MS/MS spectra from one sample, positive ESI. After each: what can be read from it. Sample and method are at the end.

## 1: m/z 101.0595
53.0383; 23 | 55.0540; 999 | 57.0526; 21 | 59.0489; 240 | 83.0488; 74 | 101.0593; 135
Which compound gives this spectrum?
Ion formula C5H9O2+; adduct and structure open. Observed at 7.8 min. CE 35.
Annotated peaks: 55.0540 = C4H7+; 59.0489 = C3H7O+; 83.0488 = C5H7O+; 101.0593 = C5H9O2+ precursor

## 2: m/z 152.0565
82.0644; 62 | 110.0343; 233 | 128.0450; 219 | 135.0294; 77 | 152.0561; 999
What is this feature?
Ion formula C5H6N5O+; adduct and structure open. Observed at 7.6 min. CE 35.
Annotated peaks: 110.0343 = C4H4N3O+; 135.0294 = C5H3N4O+; 152.0561 = C5H6N5O+ precursor

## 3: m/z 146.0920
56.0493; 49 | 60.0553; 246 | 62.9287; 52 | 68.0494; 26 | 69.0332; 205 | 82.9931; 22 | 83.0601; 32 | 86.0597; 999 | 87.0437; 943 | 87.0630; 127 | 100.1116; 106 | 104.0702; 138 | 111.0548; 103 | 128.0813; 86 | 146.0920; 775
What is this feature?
Ion C5H12N3O2+, likely [M+H]+ of C5H11N3O2; structure open. Observed at 7.5 min. CE 35.
Annotated peaks: 56.0493 = C3H6N+; 69.0332 = C4H5O+; 86.0597 = C4H8NO+; 87.0437 = C4H7O2+; 104.0702 = C4H10NO2+; 111.0548 = C5H7N2O+; 128.0813 = C5H10N3O+; 146.0920 = C5H12N3O2+ precursor
Possible structures for C5H11N3O2 [M+H]+ (probability): 4-guanidinobutanoic acid, NC(N)=NCCCC(=O)O: 0.40; 4-(hydrazinylmethylideneamino)butanoic acid, NN=CNCCCC(=O)O: 0.09; none of these: 0.51

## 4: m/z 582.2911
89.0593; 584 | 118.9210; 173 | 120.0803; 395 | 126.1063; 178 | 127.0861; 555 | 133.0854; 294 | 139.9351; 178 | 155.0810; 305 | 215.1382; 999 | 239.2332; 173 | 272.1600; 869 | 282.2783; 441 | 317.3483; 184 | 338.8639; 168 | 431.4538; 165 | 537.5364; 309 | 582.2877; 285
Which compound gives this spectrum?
Ion C30H40N5O7+, likely [M+H]+ of C30H39N5O7; structure open. Likely class: Polypeptides. Observed at 7.5 min. CE 35.
Annotated peaks: 120.0803 = C8H10N+; 127.0861 = C6H11N2O+; 155.0810 = C7H11N2O2+; 215.1382 = C10H19N2O3+; 272.1600 = C12H22N3O4+; 582.2877 = C30H40N5O7+ precursor
Possible structures for C30H39N5O7 [M+H]+ (probability): CC(C)C(NC(=O)C1CCCN1C(=O)CNC(=O)C(Cc1ccc(O)cc1)NC(=O)C(N)Cc1ccccc1)C(=O)O: 0.30; CC(C)C(NC(=O)C1CCCN1C(=O)CNC(=O)C(Cc1ccccc1)NC(=O)C(N)Cc1ccc(O)cc1)C(=O)O (in silico): 0.08; none of these: 0.62

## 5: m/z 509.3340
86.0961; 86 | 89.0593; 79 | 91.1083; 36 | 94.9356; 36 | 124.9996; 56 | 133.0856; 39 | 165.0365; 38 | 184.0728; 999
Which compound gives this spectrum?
Ion formula C24H50N2O7P+; adduct and structure open. Observed at 7.6 min. CE 35.
Annotated peaks: 86.0961 = C5H12N+; 124.9996 = C2H6O4P+; 184.0728 = C5H15NO4P+
Possible structures for C24H49N2O7P [M+H]+ (probability): CCCCCCCCCCCCCCCC(=O)NC(COP(=O)([O-])OCC[N+](C)(C)C)C(=O)O: 0.14; none of these: 0.86

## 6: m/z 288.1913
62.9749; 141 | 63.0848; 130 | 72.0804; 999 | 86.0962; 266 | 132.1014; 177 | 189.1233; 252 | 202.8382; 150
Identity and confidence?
Ion C13H26N3O4+, likely [M+H]+ of C13H25N3O4; structure open. Observed at 7.9 min. CE 35.
Annotated peaks: 72.0804 = C4H10N+; 86.0962 = C5H12N+; 132.1014 = C6H14NO2+; 189.1233 = C8H17N2O3+

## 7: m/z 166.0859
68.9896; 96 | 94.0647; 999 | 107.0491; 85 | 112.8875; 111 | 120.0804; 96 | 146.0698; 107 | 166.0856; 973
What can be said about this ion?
Ion C9H12NO2+, likely [M+H]+ of C9H11NO2; structure open. Observed at 7.7 min. CE 35.
Annotated peaks: 94.0647 = C6H8N+; 107.0491 = C7H7O+; 120.0804 = C8H10N+; 166.0856 = C9H12NO2+ precursor
Possible structures for C9H11NO2 [M+H]+ (probability): 2-Hydroxy-N-phenylpropanamide, CC(O)C(=O)Nc1ccccc1: 0.21; none of these: 0.79

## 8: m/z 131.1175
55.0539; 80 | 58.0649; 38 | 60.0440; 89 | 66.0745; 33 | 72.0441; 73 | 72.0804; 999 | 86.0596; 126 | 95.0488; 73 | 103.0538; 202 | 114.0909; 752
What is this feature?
[M+H]+ of N-acetylputrescine (C6H14N2O); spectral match. CC(=O)NCCCCN. Belongs to Carboximidic acids and derivatives. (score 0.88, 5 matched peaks). Observed at 8.1 min. CE 35.
Annotated peaks: 55.0539 = C4H7+; 60.0440 = C2H6NO+; 72.0441 = C3H6NO+; 72.0804 = C4H10N+; 114.0909 = C6H12NO+

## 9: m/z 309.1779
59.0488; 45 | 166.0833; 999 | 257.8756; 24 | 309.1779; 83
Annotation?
Ion formula C14H26N2NaO4+; adduct and structure open. Another ion of the same compound would help confirm this. Observed at 8.4 min. CE 35.
Annotated peaks: 59.0488 = C3H7O+; 166.0833 = C7H13NNaO2+; 309.1779 = C14H26N2NaO4+ precursor

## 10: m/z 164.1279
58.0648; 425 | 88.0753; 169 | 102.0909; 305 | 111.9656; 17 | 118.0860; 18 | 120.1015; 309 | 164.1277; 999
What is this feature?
Ion formula C7H18NO3+; adduct and structure open. Likely class: Organonitrogen compounds. Observed at 7.6 min. CE 35.
Annotated peaks: 58.0648 = C3H8N+; 88.0753 = C4H10NO+; 102.0909 = C5H12NO+; 118.0860 = C5H12NO2+; 120.1015 = C5H14NO2+; 164.1277 = C7H18NO3+ precursor

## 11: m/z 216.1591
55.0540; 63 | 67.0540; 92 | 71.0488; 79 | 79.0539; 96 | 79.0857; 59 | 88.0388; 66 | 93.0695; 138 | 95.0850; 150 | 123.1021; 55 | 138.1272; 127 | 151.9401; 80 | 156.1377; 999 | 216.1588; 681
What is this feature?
Ion C11H22NO3+, likely [M+H]+ of C11H21NO3; structure open. Likely class: Carboxylic acids and derivatives. Observed at 7.9 min. CE 35.
Annotated peaks: 55.0540 = C4H7+; 67.0540 = C5H7+; 71.0488 = C4H7O+; 79.0539 = C6H7+; 88.0388 = C3H6NO2+; 93.0695 = C7H9+; 95.0850 = C7H11+; 138.1272 = C9H16N+; 156.1377 = C9H18NO+; 216.1588 = C11H22NO3+ precursor

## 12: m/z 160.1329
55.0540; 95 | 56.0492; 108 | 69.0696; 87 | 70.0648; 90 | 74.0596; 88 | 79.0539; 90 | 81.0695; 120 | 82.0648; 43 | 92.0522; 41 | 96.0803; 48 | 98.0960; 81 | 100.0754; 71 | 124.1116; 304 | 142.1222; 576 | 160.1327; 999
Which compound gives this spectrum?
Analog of swainsonine (OC1CN2CCCC(O)C2C1O); mass difference -13.9793, +H2 -O. Ion C8H18NO2+, neutral C8H17NO2. The scaffold is a hypothesis. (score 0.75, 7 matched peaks). Observed at 7.7 min. CE 35.
Annotated peaks: 55.0540 = C4H7+; 69.0696 = C5H9+; 70.0648 = C4H8N+; 79.0539 = C6H7+; 81.0695 = C6H9+; 82.0648 = C5H8N+; 96.0803 = C6H10N+; 98.0960 = C6H12N+; 100.0754 = C5H10NO+; 124.1116 = C8H14N+; 142.1222 = C8H16NO+; 160.1327 = C8H18NO2+ precursor

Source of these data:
Sample origin: Homo sapiens
Mass spectrometer: Obitrap ID-X Tribrid
This injection: decomposition stage: Skeletonised; method: HILIC, positive ESI, metabolomics; material: tibial bone; clinical group: deceased body donor; time: 872 days post-mortem
Data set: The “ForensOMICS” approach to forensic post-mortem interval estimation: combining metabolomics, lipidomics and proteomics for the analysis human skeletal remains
